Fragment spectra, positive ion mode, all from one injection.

MsmsSpectrum(id=1, precursor_mz=343.2266, charge="1+", msms=[(67.055, 79, "C5H7+"), (69.034, 77), (79.055, 169, "C6H7+"), (81.034, 542, "C5H5O+"), (81.070, 200, "C6H9+"), (91.055, 121, "C7H7+"), (93.070, 721, "C7H9+"), (95.049, 279, "C6H7O+"), (95.086, 255, "C7H11+"), (105.070, 349, "C8H9+"), (107.086, 829, "C8H11+"), (109.065, 84, "C7H9O+"), (109.102, 235, "C8H13+"), (117.070, 82, "C9H9+"), (119.085, 451, "C9H11+"), (121.101, 298, "C9H13+"), (131.086, 86, "C10H11+"), (133.101, 575, "C10H13+"), (135.081, 895, "C9H11O+"), (135.117, 68, "C10H15+"), (145.101, 288, "C11H13+"), (147.117, 166, "C11H15+"), (149.133, 58, "C11H17+"), (157.101, 186, "C12H13+"), (159.117, 82, "C12H15+"), (161.096, 727, "C11H13O+"), (163.111, 58), (171.117, 147, "C13H15+"), (173.132, 76, "C13H17+"), (199.149, 149, "C15H19+"), (227.143, 76, "C16H19O+"), (241.159, 93, "C17H21O+"), (255.209, 71), (265.197, 82), (283.205, 999, "C20H27O+ loss of C2H4O2"), (343.226, 500, "C22H31O3+ (precursor)")])
Result: Level 3: related to the [M+H-H2O]+ ion of Cafestol acetate, CC(=O)OCC1(O)CC23CCC4c5ccoc5CCC4(C)C2CCC1C3, with +H2 (+2.0157 Da). That gives C22H31O3+. The scaffold is a hypothesis. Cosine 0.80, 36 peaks. Collision energy 27.5.

MsmsSpectrum(id=2, precursor_mz=343.1538, charge="1+", msms=[(105.070, 57, "C8H9+"), (107.050, 81, "C7H7O+"), (131.049, 64, "C9H7O+"), (133.065, 58, "C9H9O+"), (137.060, 999, "C8H9O2+"), (151.075, 55, "C9H11O2+"), (161.059, 221, "C10H9O2+"), (162.067, 69), (163.075, 174, "C10H11O2+"), (175.075, 156, "C11H11O2+"), (233.096, 53, "C17H13O+"), (237.091, 61, "C16H13O2+"), (261.092, 58, "C18H13O2+ loss of C2H10O3"), (265.086, 89, "C17H13O3+ loss of C3H10O2"), (282.089, 56), (284.104, 57), (293.116, 97), (297.112, 329, "C18H17O4+ loss of C2H6O"), (299.127, 174), (310.120, 80), (311.129, 92), (325.143, 190, "C20H21O4+ loss of H2O"), (343.154, 406, "C20H23O5+ (precursor)")])
Result: Composition C20H23O5+; not identified further. Confidence 1.00. Collision energy 27.5.

MsmsSpectrum(id=3, precursor_mz=343.2266, charge="1+", msms=[(67.055, 61, "C5H7+"), (81.034, 167, "C5H5O+"), (81.071, 175, "C6H9+"), (91.055, 105, "C7H7+"), (93.070, 292, "C7H9+"), (95.050, 123, "C6H7O+"), (95.086, 214, "C7H11+"), (105.070, 228, "C8H9+"), (107.086, 651, "C8H11+"), (109.101, 193, "C8H13+"), (119.086, 491, "C9H11+"), (121.101, 275, "C9H13+"), (131.085, 107, "C10H11+"), (133.101, 358, "C10H13+"), (135.080, 423, "C9H11O+"), (135.117, 52, "C10H15+"), (137.096, 53, "C9H13O+"), (143.085, 54, "C11H11+"), (145.101, 165, "C11H13+"), (147.117, 180, "C11H15+"), (157.101, 204, "C12H13+"), (159.117, 135, "C12H15+"), (161.096, 256, "C11H13O+"), (171.117, 160, "C13H15+"), (173.133, 52, "C13H17+"), (177.128, 53), (185.133, 166), (189.127, 60, "C13H17O+"), (209.132, 138), (223.149, 59), (227.143, 119, "C16H19O+"), (241.158, 65, "C17H21O+"), (265.195, 115, "C20H25+ loss of C2H6O3"), (283.205, 999, "C20H27O+ loss of C2H4O2"), (301.216, 119), (343.226, 708, "C22H31O3+ (precursor)")])
Result: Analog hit: Cafestol acetate | CC(=O)OCC1(O)CC23CCC4c5ccoc5CCC4(C)C2CCC1C3 | [M+H-H2O]+ | delta +2.0157 | +H2. That gives C22H31O3+. The formula is firmer than the structure. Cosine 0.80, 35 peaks. Collision energy 27.5.

MsmsSpectrum(id=4, precursor_mz=343.1539, charge="1+", msms=[(95.050, 36, "C6H7O+"), (105.034, 27, "C7H5O+"), (105.070, 92, "C8H9+"), (109.065, 39, "C7H9O+"), (113.060, 71, "C6H9O2+"), (117.070, 28, "C9H9+"), (119.086, 21, "C9H11+"), (123.044, 20, "C7H7O2+"), (133.065, 22, "C9H9O+"), (145.065, 397, "C10H9O+"), (147.081, 25, "C10H11O+"), (155.086, 27, "C12H11+"), (159.081, 29, "C11H11O+"), (171.080, 22, "C12H11O+"), (175.076, 85, "C11H11O2+"), (181.101, 69, "C14H13+"), (183.080, 25, "C13H11O+"), (185.096, 35, "C13H13O+"), (193.101, 38, "C15H13+"), (195.117, 85, "C15H15+"), (199.111, 22, "C14H15O+"), (207.118, 23, "C16H15+"), (209.132, 23, "C16H17+"), (213.127, 81, "C15H17O+"), (219.117, 24, "C17H15+"), (222.103, 36), (223.112, 139, "C16H15O+"), (237.127, 77, "C17H17O+"), (241.122, 82, "C16H17O2+"), (255.138, 39, "C17H19O2+ loss of C3H4O3"), (265.122, 97, "C18H17O2+ loss of C2H6O3"), (283.133, 287, "C18H19O3+ loss of C2H4O2"), (297.148, 29, "C19H21O3+ loss of CH2O2"), (315.161, 22), (325.143, 89, "C20H21O4+ loss of H2O"), (343.154, 999, "C20H23O5+ (precursor)")])
Result: Composition C20H23O5+; not identified further. Confidence 0.99. Collision energy 27.5.

MsmsSpectrum(id=5, precursor_mz=343.1540, charge="1+", msms=[(67.055, 58, "C5H7+"), (79.055, 63, "C6H7+"), (81.071, 72, "C6H9+"), (91.055, 168, "C7H7+"), (93.070, 288, "C7H9+"), (95.049, 75, "C6H7O+"), (95.086, 68, "C7H11+"), (105.070, 206, "C8H9+"), (109.065, 73, "C7H9O+"), (119.086, 528, "C9H11+"), (121.065, 347, "C8H9O+"), (121.101, 189, "C9H13+"), (123.044, 208, "C7H7O2+"), (131.085, 169, "C10H11+"), (133.065, 333, "C9H9O+"), (133.101, 78, "C10H13+"), (145.100, 64, "C11H13+"), (147.081, 555, "C10H11O+"), (148.088, 70, "C10H12O+•"), (149.060, 282, "C9H9O2+"), (149.096, 134, "C10H13O+"), (159.080, 408, "C11H11O+"), (165.091, 141, "C10H13O2+"), (169.101, 62, "C13H13+"), (177.055, 75, "C10H9O3+"), (179.086, 65, "C14H11+"), (183.117, 64, "C14H15+"), (191.070, 146, "C11H11O3+"), (209.096, 58, "C15H13O+"), (209.133, 70, "C16H17+"), (211.112, 63, "C15H15O+"), (223.148, 67, "C17H19+"), (227.107, 63, "C15H15O2+"), (297.148, 70, "C19H21O3+ loss of CH2O2"), (325.143, 354, "C20H21O4+ loss of H2O"), (343.153, 999, "C20H23O5+ (precursor)")])
Result: Composition C20H23O5+; not identified further. Confidence 1.00. Collision energy 27.5.

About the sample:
Study organism: Taxus wallichiana var. chinensis
Mass spectrometer: Q Exactive
Dataset: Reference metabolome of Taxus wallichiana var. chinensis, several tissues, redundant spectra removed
